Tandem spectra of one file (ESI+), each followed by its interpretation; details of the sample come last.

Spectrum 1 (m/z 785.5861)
> 175.150 ... 2
> 189.165 ... 2
> 195.139 ... 2
> 203.179 ... 2
> 215.181 ... 3
> 229.195 ... 2
> 243.210 ... 2
> 339.266 ... 8 C24H35O+
> 355.262 ... 7 C24H35O2+
> 356.265 ... 2
> 357.277 ... 100 C24H37O2+
> 358.280 ... 25
> 359.283 ... 2
> 373.271 ... 5
> 375.290 ... 6 C24H39O3+
> 393.259 ... 33 C30H33+
> 394.263 ... 9
> 395.261 ... 2
ID: Tentative composition C48H81O8+. Likely class: Steroids and steroid derivatives. RT 376 s.

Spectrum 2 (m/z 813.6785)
> 103.081 ... 3
> 129.093 ... 6
> 133.089 ... 12
> 147.106 ... 9
> 159.139 ... 5 C9H19O2+
> 165.104 ... 3
> 177.115 ... 8
> 178.124 ... 3
> 184.074 ... 100 C5H15NO4P+
> 185.076 ... 13
> 191.126 ... 6
> 195.114 ... 3
> 199.100 ... 3
> 205.143 ... 4
> 207.999 ... 6 C5H7NO6P+
> 213.114 ... 3
> 577.379 ... 3
> 627.548 ... 3
ID: Level 3: SM 42:2;O2 | C47H93N2O6P | [M+H]+. RT 539 s.

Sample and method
Organism: Mus musculus
MS platform: maXis 4G
Material: feces
Time: time point 2
Extract: methanol-water (7:3)
Treatment: vehicle
Project: Bile acids gavage experiment
Keywords: bile acids, mice
MassIVE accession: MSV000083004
